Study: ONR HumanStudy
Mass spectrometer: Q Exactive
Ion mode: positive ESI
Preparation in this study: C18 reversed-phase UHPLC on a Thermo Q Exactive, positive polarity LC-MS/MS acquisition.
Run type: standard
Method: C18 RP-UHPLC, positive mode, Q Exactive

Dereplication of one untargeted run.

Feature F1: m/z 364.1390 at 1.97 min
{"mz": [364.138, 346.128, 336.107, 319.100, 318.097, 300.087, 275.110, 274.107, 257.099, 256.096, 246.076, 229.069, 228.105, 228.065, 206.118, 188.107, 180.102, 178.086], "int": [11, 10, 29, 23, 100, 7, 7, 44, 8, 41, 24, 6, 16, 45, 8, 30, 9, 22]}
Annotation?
C18H22NO7+; most likely C18H21NO7 as [M+H]+. No structure assigned.
Assigned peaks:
- 178.086 C10H12NO2+ loss of C8H10O5
- 180.102 C10H14NO2+ loss of C8H8O5
- 188.107 C12H14NO+ loss of C6H8O6
- 206.118 C12H16NO2+ loss of C6H6O5
- 228.065 C13H10NO3+ loss of C5H12O4
- 246.076 C13H12NO4+ loss of C5H10O3
- 256.096 C15H14NO3+ loss of C3H8O4
- 274.107 C15H16NO4+ loss of C3H6O3
- 300.087 C16H14NO5+ loss of C2H8O2
- 318.097 C16H16NO6+ loss of C2H6O
- 336.107 C16H18NO7+ loss of C2H4
- 346.128 C18H20NO6+ loss of H2O
- 364.138 C18H22NO7+ precursor

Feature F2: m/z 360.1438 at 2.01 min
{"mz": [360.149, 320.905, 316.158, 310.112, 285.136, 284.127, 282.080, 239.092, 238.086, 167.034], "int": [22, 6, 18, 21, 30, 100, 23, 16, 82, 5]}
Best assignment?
C19H22NO6+; most likely C19H21NO6 as [M+H]+. No structure assigned.
Assigned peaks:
- 167.034 C8H7O4+ loss of C11H15NO2
- 238.086 C15H12NO2+ loss of C4H10O4
- 284.127 C17H18NO3+ loss of C2H4O3
- 285.136 C17H19NO3+•

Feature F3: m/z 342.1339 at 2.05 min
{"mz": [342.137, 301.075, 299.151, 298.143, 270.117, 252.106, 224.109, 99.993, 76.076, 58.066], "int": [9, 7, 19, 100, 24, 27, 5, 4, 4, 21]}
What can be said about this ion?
Ion formula C19H20NO5+; adduct and structure open. This ion alone may not settle the call.
Assigned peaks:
- 58.066 C3H8N+
- 298.143 C18H20NO3+ loss of CO2
- 342.137 C19H20NO5+ precursor

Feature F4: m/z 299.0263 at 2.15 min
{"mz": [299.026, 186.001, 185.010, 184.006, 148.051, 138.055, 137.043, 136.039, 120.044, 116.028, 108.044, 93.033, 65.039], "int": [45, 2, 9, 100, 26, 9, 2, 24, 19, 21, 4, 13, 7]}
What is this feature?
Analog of sulfamethizole (Cc1nnc(NS(=O)(=O)c2ccc(N)cc2)s1); mass difference +27.9949, +CO. Formula C10H10N4O3S2, [M+H]+. The link is tentative.
Assigned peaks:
- 65.039 C5H5+
- 93.033 C6H5O+
- 108.044 C6H6NO+ loss of C4H5N3O2S2
- 116.028 C3H6N3S+ loss of C7H5NO3S
- 120.044 C7H6NO+ loss of C3H5N3O2S2
- 136.039 C7H6NO2+ loss of C3H5N3OS2
- 138.055 C7H8NO2+ loss of C3H3N3OS2
- 148.051 C7H6N3O+ loss of C3H5NO2S2
- 184.006 C7H6NO3S+ loss of C3H5N3S
- 299.026 C10H11N4O3S2+ precursor

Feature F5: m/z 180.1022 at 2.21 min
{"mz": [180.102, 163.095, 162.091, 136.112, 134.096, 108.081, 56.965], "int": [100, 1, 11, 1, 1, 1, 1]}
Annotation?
C10H14NO2+; most likely C10H13NO2 as [M+H]+. No structure assigned.
Assigned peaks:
- 108.081 C7H10N+ loss of C3H4O2
- 134.096 C9H12N+ loss of CH2O2
- 136.112 C9H14N+ loss of CO2
- 162.091 C10H12NO+ loss of H2O
- 180.102 C10H14NO2+ precursor

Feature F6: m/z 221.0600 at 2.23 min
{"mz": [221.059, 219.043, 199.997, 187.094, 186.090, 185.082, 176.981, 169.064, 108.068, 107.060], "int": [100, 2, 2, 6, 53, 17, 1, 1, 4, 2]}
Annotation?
C10H10ClN4+; most likely C10H9ClN4 as [M+H]+. No structure assigned.
Assigned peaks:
- 185.082 C10H9N4+ loss of HCl
- 186.090 C10H10N4+•
- 221.059 C10H10ClN4+ precursor
Chance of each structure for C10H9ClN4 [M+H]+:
- 4-N-(5-chloropyrimidin-2-yl)benzene-1,4-diamine, Nc1ccc(Nc2ncc(Cl)cn2)cc1 23%
- Nc1ccc(Nc2nccc(Cl)n2)cc1 (in silico) 12%
- 4-N-(6-chloropyridazin-3-yl)benzene-1,4-diamine, Nc1ccc(Nc2ccc(Cl)nn2)cc1 3%
- something else 62%

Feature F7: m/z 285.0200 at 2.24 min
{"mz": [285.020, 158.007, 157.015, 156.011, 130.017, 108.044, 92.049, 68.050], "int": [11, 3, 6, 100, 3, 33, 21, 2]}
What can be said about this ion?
Putatively Sulfachloropyridazine (C10H9ClN4O2S, [M+H]+): Nc1ccc(S(=O)(=O)Nc2ccc(Cl)nn2)cc1 Alternative with the same formula: Sulfaclozine (Nc1ccc(S(=O)(=O)Nc2cncc(Cl)n2)cc1). Compound class: Benzenoids / Benzene and substituted derivatives.
Assigned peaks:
- 68.050 C4H6N+
- 92.049 C6H6N+ loss of C4H4ClN3O2S
- 108.044 C6H6NO+ loss of C4H4ClN3OS
- 130.017 C4H5ClN3+ loss of C6H5NO2S
- 156.011 C6H6NO2S+ loss of C4H4ClN3
- 285.020 C10H10ClN4O2S+ precursor

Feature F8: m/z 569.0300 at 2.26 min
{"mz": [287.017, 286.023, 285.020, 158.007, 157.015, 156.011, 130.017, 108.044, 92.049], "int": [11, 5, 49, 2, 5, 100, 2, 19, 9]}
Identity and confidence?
Ion formula C20H19Cl2N8O4S2+; adduct and structure open. Class: Benzene and substituted derivatives.
Assigned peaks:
- 92.049 C6H6N+
- 108.044 C6H6NO+
Chance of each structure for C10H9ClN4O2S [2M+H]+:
- Sulfachloropyridazine, Nc1ccc(S(=O)(=O)Nc2ccc(Cl)nn2)cc1 30%
- Sulfaclozine, Nc1ccc(S(=O)(=O)Nc2cncc(Cl)n2)cc1 12%
- something else 58%

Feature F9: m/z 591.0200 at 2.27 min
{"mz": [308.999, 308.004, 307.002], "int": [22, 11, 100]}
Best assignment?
Ion formula C20H18Cl2N8NaO4S2+; adduct and structure open. Class: Benzene and substituted derivatives.

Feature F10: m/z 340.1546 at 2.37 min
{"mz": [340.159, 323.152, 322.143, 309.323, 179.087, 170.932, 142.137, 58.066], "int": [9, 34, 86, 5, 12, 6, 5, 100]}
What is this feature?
Ion formula C20H22NO4+; adduct and structure open.
Assigned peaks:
- 58.066 C3H8N+
- 322.143 C20H20NO3+ loss of H2O
- 323.152 C20H21NO3+•

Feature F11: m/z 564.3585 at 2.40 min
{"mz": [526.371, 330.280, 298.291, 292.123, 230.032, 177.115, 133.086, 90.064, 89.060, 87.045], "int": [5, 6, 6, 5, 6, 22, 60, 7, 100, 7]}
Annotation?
Ion formula C24H54NO13+; adduct and structure open. Class: Organooxygen compounds.
Assigned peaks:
- 87.045 C4H7O2+
- 89.060 C4H9O2+
- 133.086 C6H13O3+
- 177.115 C11H15NO+•

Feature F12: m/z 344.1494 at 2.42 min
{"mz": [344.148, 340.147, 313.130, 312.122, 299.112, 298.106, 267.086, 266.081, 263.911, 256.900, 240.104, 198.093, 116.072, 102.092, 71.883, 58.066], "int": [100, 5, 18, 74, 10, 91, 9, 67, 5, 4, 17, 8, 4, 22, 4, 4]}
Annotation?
C19H22NO5+; most likely C19H21NO5 as [M+H]+. No structure assigned.
Assigned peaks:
- 102.092 C5H12NO+
- 266.081 C16H12NO3+ loss of C3H10O2
- 298.106 C17H16NO4+ loss of C2H6O
- 312.122 C18H18NO4+ loss of CH4O
- 313.130 C18H19NO4+•
- 344.148 C19H22NO5+ precursor

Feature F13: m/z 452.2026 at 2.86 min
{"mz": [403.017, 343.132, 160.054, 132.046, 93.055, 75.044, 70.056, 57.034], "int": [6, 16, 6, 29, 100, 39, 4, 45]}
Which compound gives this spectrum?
C21H30N3O8+; most likely C21H26N2O8 as [M+NH4]+. No structure assigned. Class: Benzene and substituted derivatives.
Assigned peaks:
- 57.034 C3H5O+
- 75.044 C3H7O2+
- 93.055 C3H9O3+
Chance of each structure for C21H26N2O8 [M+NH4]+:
- O=C(Nc1ccc(Cc2ccc(NC(=O)OCC(O)CO)cc2)cc1)OCC(O)CO (in silico) 21%
- O=C(Nc1ccc(Cc2ccc(NC(=O)OC(CO)CO)cc2)cc1)OC(CO)CO 6%
- something else 73%

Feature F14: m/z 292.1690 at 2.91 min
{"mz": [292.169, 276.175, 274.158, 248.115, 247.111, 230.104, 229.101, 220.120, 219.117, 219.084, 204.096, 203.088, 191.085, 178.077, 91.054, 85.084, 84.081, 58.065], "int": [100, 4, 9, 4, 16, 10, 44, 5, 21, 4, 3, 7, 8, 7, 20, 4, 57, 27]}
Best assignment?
Ion formula C20H22NO+; adduct and structure open. Class: Dibenzocycloheptenes.
Assigned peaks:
- 58.065 C3H8N+
- 84.081 C5H10N+
- 91.054 C7H7+
- 178.077 C14H10+•
- 191.085 C15H11+ loss of C5H11NO
- 219.117 C17H15+ loss of C3H7NO
- 229.101 C18H13+ loss of C2H9NO
- 247.111 C18H15O+ loss of C2H7N
- 274.158 C20H20N+ loss of H2O
- 292.169 C20H22NO+ precursor

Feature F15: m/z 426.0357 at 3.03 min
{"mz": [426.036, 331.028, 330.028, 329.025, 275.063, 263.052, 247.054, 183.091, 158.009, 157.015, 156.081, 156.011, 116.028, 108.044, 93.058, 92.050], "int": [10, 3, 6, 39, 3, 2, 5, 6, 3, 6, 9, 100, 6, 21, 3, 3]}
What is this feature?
C15H16N5O4S3+; most likely C15H15N5O4S3 as [M+H]+. No structure assigned. Class: Benzene and substituted derivatives.
Assigned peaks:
- 108.044 C6H6NO+
- 116.028 C3H6N3S+
- 156.011 C6H6NO2S+
- 156.081 C11H10N+
- 247.054 C12H11N2O2S+ loss of C3H5N3O2S2
- 329.025 C10H11N5O4S2+•
- 426.036 C15H16N5O4S3+ precursor
Chance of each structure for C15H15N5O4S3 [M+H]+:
- Cc1nnc(NS(=O)(=O)c2ccc(NS(=O)(=O)c3ccc(N)cc3)cc2)s1 (in silico) 22%
- something else 78%

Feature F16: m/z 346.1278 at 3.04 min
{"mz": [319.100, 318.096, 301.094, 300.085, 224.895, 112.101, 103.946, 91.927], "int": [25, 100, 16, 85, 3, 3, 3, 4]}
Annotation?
C18H20NO6+; most likely C18H19NO6 as [M+H]+. No structure assigned.
Assigned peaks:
- 300.085 C16H14NO5+ loss of C2H6O
- 301.094 C16H15NO5+•
- 318.096 C16H16NO6+ loss of C2H4

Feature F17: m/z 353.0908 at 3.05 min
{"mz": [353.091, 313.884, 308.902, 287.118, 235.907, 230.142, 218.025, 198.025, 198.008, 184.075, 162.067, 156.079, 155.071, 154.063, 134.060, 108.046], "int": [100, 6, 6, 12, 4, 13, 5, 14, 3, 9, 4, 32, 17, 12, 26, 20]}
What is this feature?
C14H16N4O5S, [M+H]+: N4-Acetylsulfadimethoxine or an isomer (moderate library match). COc1cc(OC)nc(NS(=O)(=O)c2ccc(NC(C)=O)cc2)n1. Compound class: Benzenoids > Benzene and substituted derivatives.
Assigned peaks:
- 108.046 C6H6NO+
- 134.060 C8H8NO+
- 154.063 C8H10O3+•
- 155.071 C8H11O3+ loss of C6H6N4O2S
- 198.025 C11H6N2S+•
- 353.091 C14H17N4O5S+ precursor

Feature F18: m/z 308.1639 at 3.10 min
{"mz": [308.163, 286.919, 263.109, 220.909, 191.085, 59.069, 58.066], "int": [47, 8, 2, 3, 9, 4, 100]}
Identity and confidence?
Ion formula C20H22NO2+; adduct and structure open.
Assigned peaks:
- 58.066 C3H8N+
- 191.085 C15H11+ loss of C5H11NO2
- 308.163 C20H22NO2+ precursor

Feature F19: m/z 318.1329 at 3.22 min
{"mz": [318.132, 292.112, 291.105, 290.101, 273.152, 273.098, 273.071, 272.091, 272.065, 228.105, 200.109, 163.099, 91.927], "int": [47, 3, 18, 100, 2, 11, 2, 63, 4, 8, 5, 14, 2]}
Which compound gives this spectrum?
C17H20NO5+; most likely C17H19NO5 as [M+H]+. No structure assigned.
Assigned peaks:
- 163.099 C10H13NO+•
- 200.109 C13H14NO+ loss of C4H6O4
- 272.091 C15H14NO4+ loss of C2H6O
- 273.098 C15H15NO4+•
- 290.101 C15H16NO5+ loss of C2H4
- 318.132 C17H20NO5+ precursor

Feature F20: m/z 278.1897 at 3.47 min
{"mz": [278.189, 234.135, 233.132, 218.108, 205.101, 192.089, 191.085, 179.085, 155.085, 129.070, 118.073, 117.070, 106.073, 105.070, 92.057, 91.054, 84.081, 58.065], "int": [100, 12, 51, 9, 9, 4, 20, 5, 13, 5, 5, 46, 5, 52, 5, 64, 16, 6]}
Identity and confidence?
Neutral formula C20H23N ([M+H]+); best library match Amitriptyline, SMILES CN(C)CCC=C1c2ccccc2CCc2ccccc21. (Benzenoids > Dibenzocycloheptenes).
Assigned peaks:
- 58.065 C3H8N+ dimethyliminium
- 84.081 C5H10N+ loss of C15H14
- 91.054 C7H7+ benzyl/tropylium
- 105.070 C8H9+ loss of C12H15N
- 117.070 C9H9+ loss of C11H15N
- 129.070 C10H9+ loss of C10H15N
- 155.085 C12H11+ loss of C8H13N
- 179.085 C14H11+ loss of C6H13N
- 191.085 C15H11+ loss of C5H13N
- 205.101 C16H13+ loss of C4H11N
- 218.108 C17H14+•
- 233.132 C18H17+ loss of C2H7N
- 278.189 C20H24N+ precursor

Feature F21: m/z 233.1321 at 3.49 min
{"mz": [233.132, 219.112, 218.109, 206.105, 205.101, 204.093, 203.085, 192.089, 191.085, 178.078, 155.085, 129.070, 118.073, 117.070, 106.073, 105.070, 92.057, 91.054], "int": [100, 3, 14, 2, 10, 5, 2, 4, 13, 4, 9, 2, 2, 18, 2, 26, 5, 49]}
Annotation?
Ion formula C18H17+; adduct and structure open.
Assigned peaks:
- 91.054 C7H7+ loss of C11H10
- 105.070 C8H9+ loss of C10H8
- 117.070 C9H9+ loss of C9H8
- 129.070 C10H9+ loss of C8H8
- 155.085 C12H11+ loss of C6H6
- 191.085 C15H11+ loss of C3H6
- 203.085 C16H11+ loss of C2H6
- 205.101 C16H13+ loss of C2H4
- 218.109 C17H14+•
- 233.132 C18H17+ precursor

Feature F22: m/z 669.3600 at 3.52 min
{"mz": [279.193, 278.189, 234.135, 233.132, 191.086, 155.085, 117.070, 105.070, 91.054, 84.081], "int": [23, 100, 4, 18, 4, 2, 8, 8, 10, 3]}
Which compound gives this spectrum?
Ion formula C42H50N2NaO4+; adduct and structure open.
Assigned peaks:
- 91.054 C7H7+
- 105.070 C8H9+
- 117.070 C9H9+
- 233.132 C18H17+
Chance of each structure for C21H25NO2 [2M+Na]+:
- CN(C)CCCC1(OC=O)c2ccccc2CCc2ccccc21 (in silico) 15%
- something else 85%

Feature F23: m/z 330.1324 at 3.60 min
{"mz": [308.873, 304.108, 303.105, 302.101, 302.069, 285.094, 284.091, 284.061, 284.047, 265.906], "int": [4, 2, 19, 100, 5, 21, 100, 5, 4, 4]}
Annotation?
C18H20NO5+; most likely C18H19NO5 as [M+H]+. No structure assigned.
Assigned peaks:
- 284.091 C16H14NO4+ loss of C2H6O
- 302.101 C16H16NO5+ loss of C2H4

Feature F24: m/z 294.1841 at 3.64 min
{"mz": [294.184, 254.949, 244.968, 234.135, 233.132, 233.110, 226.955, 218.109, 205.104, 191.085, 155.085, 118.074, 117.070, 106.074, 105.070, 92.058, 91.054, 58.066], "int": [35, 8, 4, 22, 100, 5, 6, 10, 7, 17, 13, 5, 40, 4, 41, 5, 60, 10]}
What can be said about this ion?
Ion formula C20H24NO+; adduct and structure open. Class: Dibenzocycloheptenes.
Assigned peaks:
- 58.066 C3H8N+
- 91.054 C7H7+
- 105.070 C8H9+ loss of C12H15NO
- 117.070 C9H9+ loss of C11H15NO
- 155.085 C12H11+ loss of C8H13NO
- 191.085 C15H11+ loss of C5H13NO
- 218.109 C17H14+•
- 233.132 C18H17+ loss of C2H7NO
- 294.184 C20H24NO+ precursor

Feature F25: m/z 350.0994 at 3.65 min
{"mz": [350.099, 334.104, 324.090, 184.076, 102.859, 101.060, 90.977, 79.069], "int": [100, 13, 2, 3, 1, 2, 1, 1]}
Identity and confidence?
Formula C16H16FN3O3S ([M+H]+), rings plus double bonds: 10. No structure assigned.
Assigned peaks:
- 101.060 C5H9O2+
- 350.099 C16H17FN3O3S+ precursor

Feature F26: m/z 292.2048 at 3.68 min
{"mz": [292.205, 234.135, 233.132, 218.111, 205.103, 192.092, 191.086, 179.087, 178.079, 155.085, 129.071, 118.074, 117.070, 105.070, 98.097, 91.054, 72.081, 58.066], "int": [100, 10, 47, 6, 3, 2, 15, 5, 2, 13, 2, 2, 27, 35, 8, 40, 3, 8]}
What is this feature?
C21H26N+; most likely C21H25N as [M+H]+. No structure assigned. Class: Dibenzocycloheptenes.
Assigned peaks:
- 58.066 C3H8N+
- 72.081 C4H10N+
- 91.054 C7H7+
- 98.097 C6H12N+ loss of C15H14
- 105.070 C8H9+ loss of C13H17N
- 117.070 C9H9+ loss of C12H17N
- 129.071 C10H9+ loss of C11H17N
- 155.085 C12H11+ loss of C9H15N
- 191.086 C15H11+ loss of C6H15N
- 205.103 C16H13+ loss of C5H13N
- 233.132 C18H17+ loss of C3H9N
- 292.205 C21H26N+ precursor
Chance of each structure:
- CCN(C)CCC=C1c2ccccc2CCc2ccccc21 as [M+H]+ 44%
- CC(C)NCCC=C1c2ccccc2CCc2ccccc21 as [M+H]+ 17%
- C[N+](C)(C)CCC=C1c2ccccc2CCc2ccccc21 as [M]+ 6%
- something else 33%

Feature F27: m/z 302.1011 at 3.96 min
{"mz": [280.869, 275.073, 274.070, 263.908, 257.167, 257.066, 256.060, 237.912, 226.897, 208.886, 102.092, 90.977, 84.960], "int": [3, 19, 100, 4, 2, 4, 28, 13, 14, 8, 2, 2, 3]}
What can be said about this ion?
C16H16NO5+; most likely C16H15NO5 as [M+H]+. No structure assigned.
Assigned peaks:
- 256.060 C14H10NO4+ loss of C2H6O
- 274.070 C14H12NO5+ loss of C2H4
Chance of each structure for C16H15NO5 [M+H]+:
- CCOC(=O)c1cn2c3c(cc(OC)cc3c1=O)C(=O)CC2 13%
- CCOC(=O)c1cn2c(cc1=O)-c1cc(O)c(O)cc1CC2 12%
- something else 75%

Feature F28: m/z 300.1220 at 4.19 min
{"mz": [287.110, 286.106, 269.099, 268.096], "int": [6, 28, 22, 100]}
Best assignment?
C17H18NO4+; most likely C17H17NO4 as [M+H]+. No structure assigned. Class: Coumarins and derivatives.
Assigned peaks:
- 268.096 C16H14NO3+ loss of CH4O
- 286.106 C16H16NO4+ loss of CH2
Chance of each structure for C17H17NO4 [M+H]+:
- COC(=O)c1cc2cc3c4c(c2oc1=O)CCCN4CCC3 (in silico) 20%
- something else 80%

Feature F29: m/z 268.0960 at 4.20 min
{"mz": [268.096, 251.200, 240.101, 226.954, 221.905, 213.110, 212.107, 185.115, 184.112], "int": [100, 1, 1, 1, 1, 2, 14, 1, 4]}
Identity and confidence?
Ion formula C16H14NO3+; adduct and structure open. Class: Coumarins and derivatives.
Assigned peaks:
- 184.112 C13H14N+ loss of C3O3
- 212.107 C14H14NO+ loss of C2O2
- 240.101 C15H14NO2+ loss of CO
- 268.096 C16H14NO3+ precursor
Chance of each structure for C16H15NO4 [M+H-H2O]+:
- Coumarin 343, O=C(O)c1cc2cc3c4c(c2oc1=O)CCCN4CCC3 30%
- something else 70%
